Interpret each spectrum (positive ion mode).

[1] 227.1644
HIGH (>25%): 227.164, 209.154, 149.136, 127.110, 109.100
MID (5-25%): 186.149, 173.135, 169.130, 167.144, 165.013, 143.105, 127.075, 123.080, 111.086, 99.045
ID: Likely formula C13H22O3 ([M+H]+, ion C13H23O3+). Retention time: 3.0 min.
Annotated peaks: 99.045 C5H7O2+ (C8H16O lost); 109.100 C8H13+ (C5H10O3 lost); 123.080 C8H11O+ (C5H12O2 lost); 127.075 C7H11O2+ (C6H12O lost); 143.105 C8H15O2+ (C5H8O lost); 167.144 C11H19O+ (C2H4O2 lost); 209.154 C13H21O2+ (H2O lost); 227.164 C13H23O3+ precursor
Possible structures for C13H22O3 [M+H]+ (probability): 6,6-dimethyl-2,5,10-undecanetrione, CC(=O)CCCC(C)(C)C(=O)CCC(C)=O (0.24); none of these (0.76)

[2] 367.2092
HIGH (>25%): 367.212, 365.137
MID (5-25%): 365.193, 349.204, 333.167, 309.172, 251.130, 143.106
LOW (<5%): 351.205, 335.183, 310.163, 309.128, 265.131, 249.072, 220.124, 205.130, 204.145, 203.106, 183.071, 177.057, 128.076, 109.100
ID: Unassigned. Retention time: 3.3 min.

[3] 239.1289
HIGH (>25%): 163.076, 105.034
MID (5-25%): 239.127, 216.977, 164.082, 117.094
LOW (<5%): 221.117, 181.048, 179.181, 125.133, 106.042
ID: Likely formula C13H18O4 ([M+H]+, ion C13H19O4+). Likely class: Benzene and substituted derivatives. Retention time: 4.1 min.
Annotated peaks: 105.034 C7H5O+ (C6H14O3 lost); 125.133 C9H17+ (C4H2O4 lost); 163.076 C10H11O2+ (C3H8O2 lost); 181.048 C9H9O4+ (C4H10 lost); 239.127 C13H19O4+ precursor

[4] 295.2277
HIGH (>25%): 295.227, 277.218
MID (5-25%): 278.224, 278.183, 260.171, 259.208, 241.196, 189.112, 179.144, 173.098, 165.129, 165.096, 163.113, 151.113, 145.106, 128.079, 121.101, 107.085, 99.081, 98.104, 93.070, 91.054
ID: Composition C18H31O3+; not identified further. Retention time: 4.2 min.
Annotated peaks: 91.054 C7H7+; 93.070 C7H9+; 99.081 C6H11O+ (C12H20O2 lost); 107.085 C8H11+ (C10H20O3 lost); 121.101 C9H13+ (C9H18O3 lost); 163.113 C11H15O+ (C7H16O2 lost); 179.144 C12H19O+ (C6H12O2 lost); 241.196 C18H25+ (3 H2O lost); 277.218 C18H29O2+ (H2O lost); 295.227 C18H31O3+ precursor

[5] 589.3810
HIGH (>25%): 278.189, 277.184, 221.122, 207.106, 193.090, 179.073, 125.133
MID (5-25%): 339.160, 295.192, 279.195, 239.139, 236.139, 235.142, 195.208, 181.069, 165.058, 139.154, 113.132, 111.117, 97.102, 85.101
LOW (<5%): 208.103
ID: Composition C28H61O8S2+; not identified further. Retention time: 4.8 min.
Annotated peaks: 85.101 C6H13+; 97.102 C7H13+; 111.117 C8H15+; 113.132 C8H17+; 125.133 C9H17+; 165.058 C6H13O3S+; 179.073 C7H15O3S+; 181.069 C10H13OS+; 193.090 C8H17O3S+; 207.106 C9H19O3S+; 221.122 C10H21O3S+; 277.184 C14H29O3S+

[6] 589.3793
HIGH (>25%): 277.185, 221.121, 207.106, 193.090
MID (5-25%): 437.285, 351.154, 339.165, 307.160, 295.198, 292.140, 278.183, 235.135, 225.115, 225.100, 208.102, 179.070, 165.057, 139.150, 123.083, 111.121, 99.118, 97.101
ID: Composition C28H61O8S2+; not identified further. Retention time: 4.8 min.
Annotated peaks: 97.101 C7H13+; 99.118 C7H15+; 165.057 C6H13O3S+; 179.070 C10H11O3+; 193.090 C8H17O3S+; 221.121 C10H21O3S+; 225.115 C9H21O4S+; 235.135 C11H23O3S+; 277.185 C14H29O3S+

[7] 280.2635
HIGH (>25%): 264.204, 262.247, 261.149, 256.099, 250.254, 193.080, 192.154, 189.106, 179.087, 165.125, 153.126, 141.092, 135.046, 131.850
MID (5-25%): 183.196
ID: No annotation. Retention time: 5.0 min.

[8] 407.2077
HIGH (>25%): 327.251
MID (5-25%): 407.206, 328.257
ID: Likely formula C17H36O7S ([M+Na]+, ion C17H36NaO7S+). Likely class: Organic sulfuric acids and derivatives. Retention time: 5.5 min.
Annotated peaks: 327.251 C17H36NaO4+ (SO3 lost); 407.206 C17H36NaO7S+ precursor
Possible structures for C17H36O7S [M+Na]+ (probability): 2-[2-(2-undecoxyethoxy)ethoxy]ethyl hydrogen sulfate, CCCCCCCCCCCOCCOCCOCCOS(=O)(=O)O (0.46); none of these (0.54)

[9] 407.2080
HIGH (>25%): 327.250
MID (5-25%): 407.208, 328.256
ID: Likely formula C17H36O7S ([M+Na]+, ion C17H36NaO7S+). Likely class: Organic sulfuric acids and derivatives. Retention time: 5.6 min.
Annotated peaks: 327.250 C17H36NaO4+ (SO3 lost); 407.208 C17H36NaO7S+ precursor
Possible structures for C17H36O7S [M+Na]+ (probability): 2-[2-(2-undecoxyethoxy)ethoxy]ethyl hydrogen sulfate, CCCCCCCCCCCOCCOCCOCCOS(=O)(=O)O (0.45); none of these (0.55)

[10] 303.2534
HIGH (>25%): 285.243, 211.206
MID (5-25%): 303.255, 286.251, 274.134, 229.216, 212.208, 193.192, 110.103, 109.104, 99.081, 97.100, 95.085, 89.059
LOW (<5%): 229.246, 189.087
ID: C17H34O4, [M+H]+: MG 14:0 or an isomer (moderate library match). Retention time: 6.4 min.
Annotated peaks: 95.085 C7H11+; 211.206 C14H27O+ (C3H8O3 lost); 229.216 C14H29O2+ (C3H6O2 lost); 285.243 C17H33O3+ (H2O lost); 303.255 C17H35O4+ precursor

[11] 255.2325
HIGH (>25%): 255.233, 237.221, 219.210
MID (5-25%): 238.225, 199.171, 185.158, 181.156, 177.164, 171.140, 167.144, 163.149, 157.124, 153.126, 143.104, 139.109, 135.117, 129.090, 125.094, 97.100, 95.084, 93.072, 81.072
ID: Composition C16H31O2+; not identified further. Retention time: 7.2 min.
Annotated peaks: 129.090 C7H13O2+ (C9H18 lost); 135.117 C10H15+ (C6H16O2 lost); 167.144 C11H19O+ (C5H12O lost); 177.164 C13H21+ (C3H10O2 lost); 219.210 C16H27+ (2 H2O lost); 237.221 C16H29O+ (H2O lost); 255.233 C16H31O2+ precursor

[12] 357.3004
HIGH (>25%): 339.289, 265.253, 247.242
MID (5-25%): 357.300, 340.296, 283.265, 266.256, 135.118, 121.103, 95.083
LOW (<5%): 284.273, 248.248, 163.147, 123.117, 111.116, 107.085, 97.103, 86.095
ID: Tentative: MG 18:1 (C21H40O4, [M+H]+). Double-bond position and branching are not determined. Retention time: 7.3 min.
Annotated peaks: 107.085 C8H11+; 111.116 C8H15+; 123.117 C9H15+; 135.118 C10H15+; 163.147 C12H19+ (C9H22O4 lost); 247.242 C18H31+ (C3H10O4 lost); 265.253 C18H33O+ (C3H8O3 lost); 283.265 C18H35O2+ (C3H6O2 lost); 339.289 C21H39O3+ (H2O lost); 357.300 C21H41O4+ precursor

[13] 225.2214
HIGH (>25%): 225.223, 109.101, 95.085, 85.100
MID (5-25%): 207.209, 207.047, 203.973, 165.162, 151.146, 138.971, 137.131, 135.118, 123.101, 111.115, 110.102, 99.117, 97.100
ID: Composition C15H29O+; not identified further. Retention time: 7.3 min.
Annotated peaks: 85.100 C6H13+ (C9H16O lost); 95.085 C7H11+ (C8H18O lost); 97.100 C7H13+ (C8H16O lost); 99.117 C7H15+ (C8H14O lost); 109.101 C8H13+ (C7H16O lost); 137.131 C10H17+ (C5H12O lost); 165.162 C12H21+ (C3H8O lost); 207.209 C15H27+ (H2O lost); 225.223 C15H29O+ precursor

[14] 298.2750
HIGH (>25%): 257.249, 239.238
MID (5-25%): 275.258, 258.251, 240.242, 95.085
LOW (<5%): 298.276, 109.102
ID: Composition C18H36NO2+; not identified further. Retention time: 7.7 min.
Annotated peaks: 95.085 C7H11+; 109.102 C8H13+ (C10H23NO2 lost); 239.238 C16H31O+ (C2H5NO lost); 257.249 C16H33O2+ (C2H3N lost); 298.276 C18H36NO2+ precursor

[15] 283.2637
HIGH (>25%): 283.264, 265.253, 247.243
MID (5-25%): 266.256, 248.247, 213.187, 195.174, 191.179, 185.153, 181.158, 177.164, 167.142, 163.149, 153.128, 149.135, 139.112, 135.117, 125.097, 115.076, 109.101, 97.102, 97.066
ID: Composition C18H35O2+; not identified further. Retention time: 7.8 min.
Annotated peaks: 97.066 C6H9O+ (C12H26O lost); 97.102 C7H13+ (C11H22O2 lost); 109.101 C8H13+ (C10H22O2 lost); 115.076 C6H11O2+ (C12H24 lost); 125.097 C8H13O+ (C10H22O lost); 135.117 C10H15+ (C8H20O2 lost); 139.112 C9H15O+ (C9H20O lost); 153.128 C10H17O+ (C8H18O lost); 167.142 C11H19O+ (C7H16O lost); 181.158 C12H21O+ (C6H14O lost); 185.153 C11H21O2+ (C7H14 lost); 195.174 C13H23O+ (C5H12O lost); 247.243 C18H31+ (2 H2O lost); 265.253 C18H33O+ (H2O lost); 283.264 C18H35O2+ precursor

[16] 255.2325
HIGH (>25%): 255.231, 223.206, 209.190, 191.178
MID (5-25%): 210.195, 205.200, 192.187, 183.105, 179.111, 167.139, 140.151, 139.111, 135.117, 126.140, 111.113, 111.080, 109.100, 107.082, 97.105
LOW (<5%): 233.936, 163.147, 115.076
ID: Composition C16H31O2+; not identified further. Likely class: Fatty Acyls. Retention time: 7.9 min.
Annotated peaks: 109.100 C8H13+ (C8H18O2 lost); 111.080 C7H11O+ (C9H20O lost); 115.076 C6H11O2+ (C10H20 lost); 135.117 C10H15+ (C6H16O2 lost); 139.111 C9H15O+ (C7H16O lost); 191.178 C14H23+ (C2H8O2 lost); 209.190 C14H25O+ (C2H6O lost); 223.206 C15H27O+ (CH4O lost); 255.231 C16H31O2+ precursor

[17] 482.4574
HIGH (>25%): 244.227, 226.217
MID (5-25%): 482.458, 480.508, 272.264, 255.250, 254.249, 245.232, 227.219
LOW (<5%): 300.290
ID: Likely formula C30H59NO3 ([M+H]+, ion C30H60NO3+). Likely class: Fatty Acyls. Retention time: 9.7 min.
Annotated peaks: 226.217 C14H28NO+; 244.227 C14H30NO2+; 254.249 C16H32NO+; 482.458 C30H60NO3+ precursor
Possible structures for C30H59NO3 [M+H]+ (probability): CCCCCCCCCCCCCCCC(=O)OCCNC(=O)CCCCCCCCCCC (in silico) (0.16); none of these (0.84)

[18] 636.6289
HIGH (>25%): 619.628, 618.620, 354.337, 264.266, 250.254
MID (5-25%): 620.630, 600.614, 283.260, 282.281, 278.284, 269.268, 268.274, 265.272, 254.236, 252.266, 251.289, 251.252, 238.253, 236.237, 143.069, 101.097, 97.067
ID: Likely formula C41H81NO3 ([M+H]+, ion C41H82NO3+). Likely class: Sphingolipids. Retention time: 9.7 min.
Annotated peaks: 143.069 C7H11O3+; 236.237 C16H30N+; 238.253 C16H32N+; 250.254 C17H32N+; 264.266 C18H34N+; 278.284 C19H36N+; 354.337 C22H44NO2+; 618.620 C41H80NO2+ (H2O lost)

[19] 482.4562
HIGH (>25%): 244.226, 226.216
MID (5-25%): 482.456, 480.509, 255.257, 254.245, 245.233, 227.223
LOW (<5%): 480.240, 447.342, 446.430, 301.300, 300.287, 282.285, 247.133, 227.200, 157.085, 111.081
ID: Likely formula C30H59NO3 ([M+H]+, ion C30H60NO3+). Retention time: 9.7 min.
Annotated peaks: 111.081 C7H11O+; 226.216 C14H28NO+; 244.226 C14H30NO2+; 300.287 C18H38NO2+ (C12H22O lost); 482.456 C30H60NO3+ precursor
Possible structures for C30H59NO3 [M+H]+ (probability): CCCCCCCCCCCCCCCC(=O)OCCNC(=O)CCCCCCCCCCC (in silico) (0.16); none of these (0.84)

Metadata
Species: Homo sapiens
MS platform: maXis
Preparation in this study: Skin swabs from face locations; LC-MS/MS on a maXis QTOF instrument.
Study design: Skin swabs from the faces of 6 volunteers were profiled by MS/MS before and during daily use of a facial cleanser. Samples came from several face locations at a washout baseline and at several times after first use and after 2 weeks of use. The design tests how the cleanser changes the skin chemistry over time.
Treatment: Colgate facial cleanser
Material: facial skin swab
Time: day 1, 0 hours after first use
Project: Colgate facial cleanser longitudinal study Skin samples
Keywords: Facial cleanser, skin, temporal
